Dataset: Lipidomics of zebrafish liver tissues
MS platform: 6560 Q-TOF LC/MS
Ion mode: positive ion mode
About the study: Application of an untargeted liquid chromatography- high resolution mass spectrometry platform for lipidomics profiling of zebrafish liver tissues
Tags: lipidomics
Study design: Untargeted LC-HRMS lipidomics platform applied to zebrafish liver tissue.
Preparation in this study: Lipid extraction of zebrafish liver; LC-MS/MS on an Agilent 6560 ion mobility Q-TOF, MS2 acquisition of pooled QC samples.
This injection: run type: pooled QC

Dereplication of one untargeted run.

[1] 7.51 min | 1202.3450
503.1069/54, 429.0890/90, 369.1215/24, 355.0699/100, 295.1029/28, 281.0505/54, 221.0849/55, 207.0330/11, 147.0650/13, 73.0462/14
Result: Not annotated.

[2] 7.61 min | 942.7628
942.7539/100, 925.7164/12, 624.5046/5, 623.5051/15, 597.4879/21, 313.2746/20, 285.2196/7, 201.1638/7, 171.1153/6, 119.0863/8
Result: Composition C61H100NO6+; not identified further. Likely class: Glycerolipids. (p = 0.98).
Fragment ions: 119.0863 C9H11+; 201.1638 C15H21+; 285.2196 C20H29O+; 313.2746 C19H37O3+; 597.4879 C39H65O4+; 623.5051 C41H67O4+; 942.7539 C61H100NO6+ (precursor)

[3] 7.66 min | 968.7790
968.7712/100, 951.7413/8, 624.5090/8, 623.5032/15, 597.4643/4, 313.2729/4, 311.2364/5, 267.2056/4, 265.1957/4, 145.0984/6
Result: Likely formula C63H98O6 ([M+NH4]+, ion C63H102NO6+). Likely class: Glycerolipids. (p = 1.00).
Fragment ions: 265.1957 C20H25+; 311.2364 C22H31O+; 313.2729 C19H37O3+; 597.4643 C42H61O2+; 623.5032 C41H67O4+; 951.7413 C63H99O6+ (loss of NH3); 968.7712 C63H102NO6+ (precursor)

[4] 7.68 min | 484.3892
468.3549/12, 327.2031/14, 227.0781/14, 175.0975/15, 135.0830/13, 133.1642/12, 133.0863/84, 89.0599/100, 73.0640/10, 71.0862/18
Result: Likely formula C24H50O8 ([M+NH4]+, ion C24H54NO8+). Likely class: Organooxygen compounds. (p = 0.91).
Fragment ions: 71.0862 C5H11+; 73.0640 C4H9O+; 89.0599 C4H9O2+; 133.0863 C6H13O3+; 327.2031 C14H31O8+; 468.3549 C23H50NO8+ (loss of CH4)
Ranked candidates for C24H50O8 [M+NH4]+: CCCCCCCCCCOCCOCCOCCOCCOCCOCCOCCO (0.30); CCCCCC(CCC)COCCOCCOCCOCCOCCOCCOCCO (0.05); CCCCCCCCC(C)OCCOCCOCCOCCOCCOCCOCCO (in silico) (0.04); not listed (0.61)

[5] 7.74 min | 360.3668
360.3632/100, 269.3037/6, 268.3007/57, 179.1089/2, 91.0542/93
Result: [M]+ of C25H46N: Cetalkonium, CCCCCCCCCCCCCCCC[N+](C)(C)Cc1ccccc1, or an isomer much like it. Likely class: Benzene and substituted derivatives. (p = 0.96).
Fragment ions: 91.0542 C7H7+; 268.3007 C18H38N+ (loss of C7H8); 360.3632 C25H46N+ (precursor)
Ranked candidates for C25H46N [M]+: Cetalkonium, CCCCCCCCCCCCCCCC[N+](C)(C)Cc1ccccc1 (0.96); not listed (0.04)

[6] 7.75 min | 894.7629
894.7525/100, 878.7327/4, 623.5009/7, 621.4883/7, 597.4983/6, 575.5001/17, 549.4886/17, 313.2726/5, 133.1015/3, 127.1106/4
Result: Composition C57H100NO6+; not identified further. Likely class: Glycerolipids. (p = 0.99).
Fragment ions: 127.1106 C8H15O+; 133.1015 C10H13+; 313.2726 C19H37O3+; 549.4886 C35H65O4+; 575.5001 C37H67O4+; 621.4883 C41H65O4+; 623.5009 C41H67O4+; 878.7327 C57H98O6+•; 894.7525 C57H100NO6+ (precursor)

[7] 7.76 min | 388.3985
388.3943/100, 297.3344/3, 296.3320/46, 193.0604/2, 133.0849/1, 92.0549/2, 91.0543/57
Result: [M]+ of C27H50N: N-Benzyldimethylstearyl ammonium, CCCCCCCCCCCCCCCCCC[N+](C)(C)Cc1ccccc1, or an isomer much like it. Likely class: Benzene and substituted derivatives. (p = 0.96).
Fragment ions: 91.0543 C7H7+; 296.3320 C20H42N+ (loss of C7H8); 388.3943 C27H50N+ (precursor)
Ranked candidates for C27H50N [M]+: N-Benzyldimethylstearyl ammonium, CCCCCCCCCCCCCCCCCC[N+](C)(C)Cc1ccccc1 (0.96); not listed (0.04)

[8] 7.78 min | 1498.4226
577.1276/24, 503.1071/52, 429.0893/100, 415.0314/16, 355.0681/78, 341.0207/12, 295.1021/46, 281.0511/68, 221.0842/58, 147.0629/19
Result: No confident match or formula.

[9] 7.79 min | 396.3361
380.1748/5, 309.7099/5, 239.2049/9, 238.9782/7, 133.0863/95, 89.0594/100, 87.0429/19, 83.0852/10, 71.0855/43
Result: Likely formula C20H42O6 ([M+NH4]+, ion C20H46NO6+). Likely class: Organooxygen compounds. (p = 0.92).
Fragment ions: 71.0855 C5H11+; 83.0852 C6H11+; 87.0429 C4H7O2+; 89.0594 C4H9O2+; 133.0863 C6H13O3+
Ranked candidates for C20H42O6 [M+NH4]+: 2-[2-[2-[2-(2-decoxyethoxy)ethoxy]ethoxy]ethoxy]ethanol, CCCCCCCCCCOCCOCCOCCOCCOCCO (0.14); CCCCCCCCC(C)OCCOCCOCCOCCOCCO (0.13); CCCCCCC(C)CCOCCOCCOCCOCCOCCO (0.04); CCCCCCCC(CC)OCCOCCOCCOCCOCCO (0.03); not listed (0.66)

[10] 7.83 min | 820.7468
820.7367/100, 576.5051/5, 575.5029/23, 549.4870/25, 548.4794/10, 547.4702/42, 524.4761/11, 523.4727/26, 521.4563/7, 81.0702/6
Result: Level 3: TG 48:2 | C51H94O6 | [M+NH4]+.
Fragment ions: 81.0702 C6H9+; 521.4563 C33H61O4+; 523.4727 C33H63O4+; 547.4702 C35H63O4+; 548.4794 C35H64O4+•; 549.4870 C35H65O4+; 575.5029 C37H67O4+; 820.7367 C51H98NO6+ (precursor)

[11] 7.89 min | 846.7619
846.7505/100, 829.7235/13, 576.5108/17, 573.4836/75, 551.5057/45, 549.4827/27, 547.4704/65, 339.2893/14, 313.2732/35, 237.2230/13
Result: Level 3: TG 50:3 | C53H96O6 | [M+NH4]+.
Fragment ions: 313.2732 C19H37O3+; 339.2893 C21H39O3+; 547.4704 C35H63O4+; 551.5057 C35H67O4+; 573.4836 C37H65O4+; 576.5108 C37H68O4+•; 829.7235 C53H97O6+ (loss of NH3); 846.7505 C53H100NO6+ (precursor)

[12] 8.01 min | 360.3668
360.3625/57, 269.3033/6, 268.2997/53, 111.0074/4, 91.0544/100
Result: [M]+ of C25H46N: Cetalkonium, CCCCCCCCCCCCCCCC[N+](C)(C)Cc1ccccc1, or an isomer much like it. Likely class: Benzene and substituted derivatives. (p = 0.96).
Fragment ions: 91.0544 C7H7+; 268.2997 C18H38N+ (loss of C7H8); 360.3625 C25H46N+ (precursor)
Ranked candidates for C25H46N [M]+: Cetalkonium, CCCCCCCCCCCCCCCC[N+](C)(C)Cc1ccccc1 (0.96); not listed (0.04)

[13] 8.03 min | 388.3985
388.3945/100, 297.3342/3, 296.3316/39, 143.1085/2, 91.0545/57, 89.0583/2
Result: [M]+ of C27H50N: N-Benzyldimethylstearyl ammonium, CCCCCCCCCCCCCCCCCC[N+](C)(C)Cc1ccccc1, or an isomer much like it. Likely class: Benzene and substituted derivatives. (p = 0.96).
Fragment ions: 91.0545 C7H7+; 296.3316 C20H42N+ (loss of C7H8); 388.3945 C27H50N+ (precursor)
Ranked candidates for C27H50N [M]+: N-Benzyldimethylstearyl ammonium, CCCCCCCCCCCCCCCCCC[N+](C)(C)Cc1ccccc1 (0.96); not listed (0.04)

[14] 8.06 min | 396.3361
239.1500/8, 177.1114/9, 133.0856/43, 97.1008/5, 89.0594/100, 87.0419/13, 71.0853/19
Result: Likely formula C20H42O6 ([M+NH4]+, ion C20H46NO6+). Likely class: Organooxygen compounds. (p = 0.94).
Fragment ions: 71.0853 C5H11+; 89.0594 C4H9O2+; 97.1008 C7H13+; 133.0856 C6H13O3+; 177.1114 C8H17O4+; 239.1500 C10H23O6+
Ranked candidates for C20H42O6 [M+NH4]+: 2-[2-[2-[2-(2-decoxyethoxy)ethoxy]ethoxy]ethoxy]ethanol, CCCCCCCCCCOCCOCCOCCOCCOCCO (0.52); CCCCC(C)CCCCOCCOCCOCCOCCOCCO (0.06); CCCCCCC(C)CCOCCOCCOCCOCCOCCO (0.05); CC(C)CCCCCCCOCCOCCOCCOCCOCCO (0.04); CCCCCC(C)CCCOCCOCCOCCOCCOCCO (0.04); not listed (0.29)

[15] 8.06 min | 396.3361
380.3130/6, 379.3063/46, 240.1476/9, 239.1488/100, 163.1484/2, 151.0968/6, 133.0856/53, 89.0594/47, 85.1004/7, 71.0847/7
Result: Likely formula C20H42O6 ([M+NH4]+, ion C20H46NO6+). Likely class: Organooxygen compounds. (p = 0.98).
Fragment ions: 71.0847 C5H11+; 85.1004 C6H13+; 89.0594 C4H9O2+; 133.0856 C6H13O3+; 151.0968 C6H15O4+; 239.1488 C10H23O6+; 379.3063 C20H43O6+ (loss of NH3)
Ranked candidates for C20H42O6 [M+NH4]+: 2-[2-[2-[2-(2-decoxyethoxy)ethoxy]ethoxy]ethoxy]ethanol, CCCCCCCCCCOCCOCCOCCOCCOCCO (0.56); CCCCC(C)CCCCOCCOCCOCCOCCOCCO (0.06); CCCCCC(CCC)COCCOCCOCCOCCOCCO (0.04); not listed (0.34)

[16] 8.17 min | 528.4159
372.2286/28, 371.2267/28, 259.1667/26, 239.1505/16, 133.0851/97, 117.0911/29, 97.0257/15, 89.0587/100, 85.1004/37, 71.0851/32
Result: Likely formula C26H54O9 ([M+NH4]+, ion C26H58NO9+). Likely class: Organooxygen compounds. (p = 0.93).
Fragment ions: 71.0851 C5H11+; 85.1004 C6H13+; 89.0587 C4H9O2+; 117.0911 C6H13O2+; 133.0851 C6H13O3+; 239.1505 C13H21NO3+•; 371.2267 C16H35O9+
Ranked candidates for C26H54O9 [M+NH4]+: CCCCCCCCCCOCCOCCOCCOCCOCCOCCOCCOCCO (0.13); CCCCCCCCC(C)OCCOCCOCCOCCOCCOCCOCCOCCO (in silico) (0.07); CCCCCCC(CCC)OCCOCCOCCOCCOCCOCCOCCOCCO (0.05); not listed (0.75)

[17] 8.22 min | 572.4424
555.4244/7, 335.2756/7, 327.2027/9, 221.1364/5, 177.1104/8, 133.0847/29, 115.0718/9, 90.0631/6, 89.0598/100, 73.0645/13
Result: Likely formula C28H58O10 ([M+NH4]+, ion C28H62NO10+). Likely class: Organooxygen compounds. (p = 0.93).
Fragment ions: 73.0645 C4H9O+; 89.0598 C4H9O2+; 133.0847 C6H13O3+; 327.2027 C14H31O8+
Ranked candidates for C28H58O10 [M+NH4]+: CCCCCCCCCCOCCOCCOCCOCCOCCOCCOCCOCCOCCO (0.07); CCCCCCC(CCC)OCCOCCOCCOCCOCCOCCOCCOCCOCCO (0.05); CCCCCCCCC(C)OCCOCCOCCOCCOCCOCCOCCOCCOCCO (in silico) (0.04); not listed (0.84)

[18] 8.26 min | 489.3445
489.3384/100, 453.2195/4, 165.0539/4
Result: Likely formula C24H50O8 ([M+Na]+, ion C24H50NaO8+). Likely class: Organooxygen compounds. Another ion of the same compound would help confirm this. (p = 0.93).
Fragment ions: 165.0539 C9H9O3+; 489.3384 C24H50NaO8+ (precursor)

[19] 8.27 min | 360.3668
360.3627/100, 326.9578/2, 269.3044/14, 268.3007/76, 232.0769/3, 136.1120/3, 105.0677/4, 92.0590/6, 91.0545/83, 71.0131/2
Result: [M]+ of C25H46N: Cetalkonium, CCCCCCCCCCCCCCCC[N+](C)(C)Cc1ccccc1, or an isomer much like it. Likely class: Benzene and substituted derivatives. (p = 0.97).
Fragment ions: 91.0545 C7H7+; 268.3007 C18H38N+ (loss of C7H8); 360.3627 C25H46N+ (precursor)
Ranked candidates for C25H46N [M]+: Cetalkonium, CCCCCCCCCCCCCCCC[N+](C)(C)Cc1ccccc1 (0.97); not listed (0.03)

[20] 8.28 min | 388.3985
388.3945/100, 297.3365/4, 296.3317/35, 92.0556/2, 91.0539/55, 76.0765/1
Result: [M]+ of C27H50N: N-Benzyldimethylstearyl ammonium, CCCCCCCCCCCCCCCCCC[N+](C)(C)Cc1ccccc1, or an isomer much like it. Likely class: Benzene and substituted derivatives. (p = 0.96).
Fragment ions: 91.0539 C7H7+; 296.3317 C20H42N+ (loss of C7H8); 388.3945 C27H50N+ (precursor)
Ranked candidates for C27H50N [M]+: N-Benzyldimethylstearyl ammonium, CCCCCCCCCCCCCCCCCC[N+](C)(C)Cc1ccccc1 (0.96); not listed (0.04)

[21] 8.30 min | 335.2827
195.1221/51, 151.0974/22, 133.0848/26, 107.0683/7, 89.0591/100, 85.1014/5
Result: Likely formula C18H38O5 ([M+H]+, ion C18H39O5+). Likely class: Organooxygen compounds. (p = 0.98).
Fragment ions: 85.1014 C6H13+; 151.0974 C6H15O4+; 195.1221 C8H19O5+
Ranked candidates for C18H38O5 [M+H]+: 2-[2-[2-(2-decoxyethoxy)ethoxy]ethoxy]ethanol, CCCCCCCCCCOCCOCCOCCOCCO (0.26); 2-[2-[2-[2-(8-methylnonoxy)ethoxy]ethoxy]ethoxy]ethanol, CC(C)CCCCCCCOCCOCCOCCOCCO (0.04); 2-[2-[2-[2-(3-methylnonoxy)ethoxy]ethoxy]ethoxy]ethanol, CCCCCCC(C)CCOCCOCCOCCOCCO (0.03); not listed (0.67)

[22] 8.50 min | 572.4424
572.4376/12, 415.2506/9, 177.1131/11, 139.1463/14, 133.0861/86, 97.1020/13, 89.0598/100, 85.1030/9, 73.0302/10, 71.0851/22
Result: Likely formula C28H58O10 ([M+NH4]+, ion C28H62NO10+). Likely class: Organooxygen compounds. (p = 0.93).
Fragment ions: 71.0851 C5H11+; 89.0598 C4H9O2+; 97.1020 C7H13+; 133.0861 C6H13O3+; 177.1131 C8H17O4+; 415.2506 C18H39O10+; 572.4376 C28H62NO10+ (precursor)
Ranked candidates for C28H58O10 [M+NH4]+: CCCCCCCCCCOCCOCCOCCOCCOCCOCCOCCOCCOCCO (0.07); CCCCCCC(CCC)OCCOCCOCCOCCOCCOCCOCCOCCOCCO (0.05); CCCCCCCCC(C)OCCOCCOCCOCCOCCOCCOCCOCCOCCO (in silico) (0.04); not listed (0.84)

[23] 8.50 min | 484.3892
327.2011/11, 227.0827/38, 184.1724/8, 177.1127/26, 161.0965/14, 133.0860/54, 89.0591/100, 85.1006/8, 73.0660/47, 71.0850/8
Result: Likely formula C24H50O8 ([M+NH4]+, ion C24H54NO8+). Likely class: Organooxygen compounds. (p = 0.93).
Fragment ions: 71.0850 C5H11+; 85.1006 C6H13+; 89.0591 C4H9O2+; 133.0860 C6H13O3+; 161.0965 C11H13O+; 177.1127 C8H17O4+; 327.2011 C14H31O8+
Ranked candidates for C24H50O8 [M+NH4]+: CCCCCCCCCCOCCOCCOCCOCCOCCOCCOCCO (0.30); CCCCCC(CCC)COCCOCCOCCOCCOCCOCCOCCO (0.05); CCCCCCCCC(C)OCCOCCOCCOCCOCCOCCOCCO (in silico) (0.04); not listed (0.61)

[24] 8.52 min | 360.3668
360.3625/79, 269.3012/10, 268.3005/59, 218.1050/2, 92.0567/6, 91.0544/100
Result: [M]+ of C25H46N: Cetalkonium, CCCCCCCCCCCCCCCC[N+](C)(C)Cc1ccccc1, or an isomer much like it. Likely class: Benzene and substituted derivatives. (p = 0.96).
Fragment ions: 91.0544 C7H7+; 268.3005 C18H38N+ (loss of C7H8); 360.3625 C25H46N+ (precursor)
Ranked candidates for C25H46N [M]+: Cetalkonium, CCCCCCCCCCCCCCCC[N+](C)(C)Cc1ccccc1 (0.96); not listed (0.04)

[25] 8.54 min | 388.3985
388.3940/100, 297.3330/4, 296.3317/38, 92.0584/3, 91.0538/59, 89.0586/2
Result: [M]+ of C27H50N: N-Benzyldimethylstearyl ammonium, CCCCCCCCCCCCCCCCCC[N+](C)(C)Cc1ccccc1, or an isomer much like it. Likely class: Benzene and substituted derivatives. (p = 0.96).
Fragment ions: 91.0538 C7H7+; 296.3317 C20H42N+ (loss of C7H8); 388.3940 C27H50N+ (precursor)
Ranked candidates for C27H50N [M]+: N-Benzyldimethylstearyl ammonium, CCCCCCCCCCCCCCCCCC[N+](C)(C)Cc1ccccc1 (0.96); not listed (0.04)

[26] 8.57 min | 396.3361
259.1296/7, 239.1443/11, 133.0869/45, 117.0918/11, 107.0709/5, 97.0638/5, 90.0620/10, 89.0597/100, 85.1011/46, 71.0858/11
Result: Likely formula C20H42O6 ([M+NH4]+, ion C20H46NO6+). Likely class: Organooxygen compounds. (p = 0.94).
Fragment ions: 71.0858 C5H11+; 85.1011 C6H13+; 89.0597 C4H9O2+; 97.0638 C6H9O+; 107.0709 C4H11O3+; 117.0918 C6H13O2+
Ranked candidates for C20H42O6 [M+NH4]+: 2-[2-[2-[2-(2-decoxyethoxy)ethoxy]ethoxy]ethoxy]ethanol, CCCCCCCCCCOCCOCCOCCOCCOCCO (0.52); CCCCC(C)CCCCOCCOCCOCCOCCOCCO (0.06); CCCCCCC(C)CCOCCOCCOCCOCCOCCO (0.05); CC(C)CCCCCCCOCCOCCOCCOCCOCCO (0.04); CCCCCC(C)CCCOCCOCCOCCOCCOCCO (0.04); not listed (0.29)

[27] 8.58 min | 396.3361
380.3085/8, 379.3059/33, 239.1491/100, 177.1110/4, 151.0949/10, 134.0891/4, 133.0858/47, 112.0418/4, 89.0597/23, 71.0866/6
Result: Likely formula C20H42O6 ([M+NH4]+, ion C20H46NO6+). Likely class: Organooxygen compounds. (p = 0.98).
Fragment ions: 89.0597 C4H9O2+; 133.0858 C6H13O3+; 239.1491 C10H23O6+; 379.3059 C20H43O6+ (loss of NH3)
Ranked candidates for C20H42O6 [M+NH4]+: 2-[2-[2-[2-(2-decoxyethoxy)ethoxy]ethoxy]ethoxy]ethanol, CCCCCCCCCCOCCOCCOCCOCCOCCO (0.55); CCCCC(C)CCCCOCCOCCOCCOCCOCCO (0.06); CCCCCC(CCC)COCCOCCOCCOCCOCCO (0.04); not listed (0.35)

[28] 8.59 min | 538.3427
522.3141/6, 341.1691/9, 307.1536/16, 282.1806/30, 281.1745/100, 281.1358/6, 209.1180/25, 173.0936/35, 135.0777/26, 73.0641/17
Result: Likely formula C29H44O8 ([M+NH4]+, ion C29H48NO8+). Likely class: Benzene and substituted derivatives. (p = 0.95).
Fragment ions: 73.0641 C4H9O+; 209.1180 C12H17O3+; 281.1745 C16H25O4+; 307.1536 C17H23O5+
Ranked candidates for C29H44O8 [M+NH4]+: COCC(C)OCC(O)COc1ccc(C(C)(C)c2ccc(OCC(O)COC(C)COC)cc2)cc1 (in silico) (0.20); not listed (0.80)

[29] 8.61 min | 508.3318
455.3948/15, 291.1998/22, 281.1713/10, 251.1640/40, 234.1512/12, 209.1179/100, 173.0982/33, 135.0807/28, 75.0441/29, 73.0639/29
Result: Likely formula C28H42O7 ([M+NH4]+, ion C28H46NO7+). Likely class: Benzene and substituted derivatives. (p = 0.95).
Fragment ions: 73.0639 C4H9O+; 75.0441 C3H7O2+; 135.0807 C9H11O+; 209.1179 C12H17O3+; 251.1640 C15H23O3+
Ranked candidates for C28H42O7 [M+NH4]+: COCC(C)OCC(O)COc1ccc(C(C)(C)c2ccc(OCC(O)COC(C)C)cc2)cc1 (in silico) (0.16); not listed (0.84)

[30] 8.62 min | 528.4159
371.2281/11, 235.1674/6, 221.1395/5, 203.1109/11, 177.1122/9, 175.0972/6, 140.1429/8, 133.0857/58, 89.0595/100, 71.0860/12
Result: Likely formula C26H54O9 ([M+NH4]+, ion C26H58NO9+). Likely class: Organooxygen compounds. (p = 0.95).
Fragment ions: 71.0860 C5H11+; 89.0595 C4H9O2+; 133.0857 C6H13O3+; 175.0972 C8H15O4+; 177.1122 C8H17O4+; 221.1395 C10H21O5+; 235.1674 C15H23O2+; 371.2281 C16H35O9+
Ranked candidates for C26H54O9 [M+NH4]+: CCCCCCCCCCOCCOCCOCCOCCOCCOCCOCCOCCO (0.08); CCCCCCC(CCC)OCCOCCOCCOCCOCCOCCOCCOCCO (0.07); CCCCCCCCC(C)OCCOCCOCCOCCOCCOCCOCCOCCO (in silico) (0.04); not listed (0.81)

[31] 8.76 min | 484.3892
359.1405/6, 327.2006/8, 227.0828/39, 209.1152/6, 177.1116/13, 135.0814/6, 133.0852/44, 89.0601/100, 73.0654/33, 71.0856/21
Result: Likely formula C24H50O8 ([M+NH4]+, ion C24H54NO8+). Likely class: Organooxygen compounds. (p = 0.94).
Fragment ions: 71.0856 C5H11+; 73.0654 C4H9O+; 89.0601 C4H9O2+; 133.0852 C6H13O3+; 177.1116 C8H17O4+; 327.2006 C14H31O8+
Ranked candidates for C24H50O8 [M+NH4]+: CCCCCCCCCCOCCOCCOCCOCCOCCOCCOCCO (0.30); CCCCCC(CCC)COCCOCCOCCOCCOCCOCCOCCO (0.05); CCCCCCCCC(C)OCCOCCOCCOCCOCCOCCOCCO (in silico) (0.04); not listed (0.61)

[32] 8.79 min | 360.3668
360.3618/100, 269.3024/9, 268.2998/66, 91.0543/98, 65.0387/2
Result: [M]+ of C25H46N: Cetalkonium, CCCCCCCCCCCCCCCC[N+](C)(C)Cc1ccccc1, or an isomer much like it. Likely class: Benzene and substituted derivatives. (p = 0.97).
Fragment ions: 91.0543 C7H7+; 268.2998 C18H38N+ (loss of C7H8); 360.3618 C25H46N+ (precursor)
Ranked candidates for C25H46N [M]+: Cetalkonium, CCCCCCCCCCCCCCCC[N+](C)(C)Cc1ccccc1 (0.97); not listed (0.03)

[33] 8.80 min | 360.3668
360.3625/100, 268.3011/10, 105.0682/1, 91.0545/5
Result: [M]+ of C25H46N: Cetalkonium, CCCCCCCCCCCCCCCC[N+](C)(C)Cc1ccccc1, or an isomer much like it. Likely class: Benzene and substituted derivatives. (p = 0.92).
Fragment ions: 91.0545 C7H7+; 268.3011 C18H38N+ (loss of C7H8); 360.3625 C25H46N+ (precursor)
Ranked candidates for C25H46N [M]+: Cetalkonium, CCCCCCCCCCCCCCCC[N+](C)(C)Cc1ccccc1 (0.92); not listed (0.08)

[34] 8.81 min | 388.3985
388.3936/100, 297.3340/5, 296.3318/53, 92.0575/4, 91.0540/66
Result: [M]+ of C27H50N: N-Benzyldimethylstearyl ammonium, CCCCCCCCCCCCCCCCCC[N+](C)(C)Cc1ccccc1, or an isomer much like it. Likely class: Benzene and substituted derivatives. (p = 0.96).
Fragment ions: 91.0540 C7H7+; 296.3318 C20H42N+ (loss of C7H8); 388.3936 C27H50N+ (precursor)
Ranked candidates for C27H50N [M]+: N-Benzyldimethylstearyl ammonium, CCCCCCCCCCCCCCCCCC[N+](C)(C)Cc1ccccc1 (0.96); not listed (0.04)

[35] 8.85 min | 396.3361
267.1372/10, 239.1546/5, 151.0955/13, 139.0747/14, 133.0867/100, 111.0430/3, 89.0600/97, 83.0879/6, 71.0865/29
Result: Likely formula C20H42O6 ([M+NH4]+, ion C20H46NO6+). Likely class: Organooxygen compounds. (p = 0.94).
Fragment ions: 71.0865 C5H11+; 89.0600 C4H9O2+; 133.0867 C6H13O3+; 139.0747 C8H11O2+; 151.0955 C6H15O4+
Ranked candidates for C20H42O6 [M+NH4]+: 2-[2-[2-[2-(2-decoxyethoxy)ethoxy]ethoxy]ethoxy]ethanol, CCCCCCCCCCOCCOCCOCCOCCOCCO (0.14); CCCCCCCCC(C)OCCOCCOCCOCCOCCO (0.13); CCCCCCC(C)CCOCCOCCOCCOCCOCCO (0.04); CCCCCCCC(CC)OCCOCCOCCOCCOCCO (0.03); not listed (0.66)

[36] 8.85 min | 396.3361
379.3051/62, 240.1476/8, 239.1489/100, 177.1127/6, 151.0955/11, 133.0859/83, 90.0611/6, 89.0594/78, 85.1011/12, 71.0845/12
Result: Likely formula C20H42O6 ([M+NH4]+, ion C20H46NO6+). Likely class: Organooxygen compounds. (p = 0.99).
Fragment ions: 71.0845 C5H11+; 85.1011 C6H13+; 89.0594 C4H9O2+; 133.0859 C6H13O3+; 151.0955 C6H15O4+; 177.1127 C8H17O4+; 239.1489 C10H23O6+; 379.3051 C20H43O6+ (loss of NH3)
Ranked candidates for C20H42O6 [M+NH4]+: 2-[2-[2-[2-(2-decoxyethoxy)ethoxy]ethoxy]ethoxy]ethanol, CCCCCCCCCCOCCOCCOCCOCCOCCO (0.56); CCCCC(C)CCCCOCCOCCOCCOCCOCCO (0.06); CCCCCC(CCC)COCCOCCOCCOCCOCCO (0.04); not listed (0.34)

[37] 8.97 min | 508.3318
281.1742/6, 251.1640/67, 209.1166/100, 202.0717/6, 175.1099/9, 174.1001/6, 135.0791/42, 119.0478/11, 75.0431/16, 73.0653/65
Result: Likely formula C28H42O7 ([M+NH4]+, ion C28H46NO7+). Likely class: Benzene and substituted derivatives. (p = 0.97).
Fragment ions: 73.0653 C4H9O+; 75.0431 C3H7O2+; 202.0717 C8H12NO5+; 209.1166 C12H17O3+; 251.1640 C15H23O3+; 281.1742 C16H25O4+
Ranked candidates for C28H42O7 [M+NH4]+: COCC(C)OCC(O)COc1ccc(C(C)(C)c2ccc(OCC(O)COC(C)C)cc2)cc1 (in silico) (0.16); not listed (0.84)

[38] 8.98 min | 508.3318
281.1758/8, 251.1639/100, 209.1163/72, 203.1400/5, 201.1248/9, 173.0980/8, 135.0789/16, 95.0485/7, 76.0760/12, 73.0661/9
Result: Likely formula C28H42O7 ([M+NH4]+, ion C28H46NO7+). Likely class: Benzene and substituted derivatives. (p = 0.96).
Fragment ions: 95.0485 C6H7O+; 209.1163 C12H17O3+; 251.1639 C15H23O3+; 281.1758 C16H25O4+
Ranked candidates for C28H42O7 [M+NH4]+: COCC(C)OCC(O)COc1ccc(C(C)(C)c2ccc(OCC(O)COC(C)C)cc2)cc1 (in silico) (0.16); not listed (0.84)
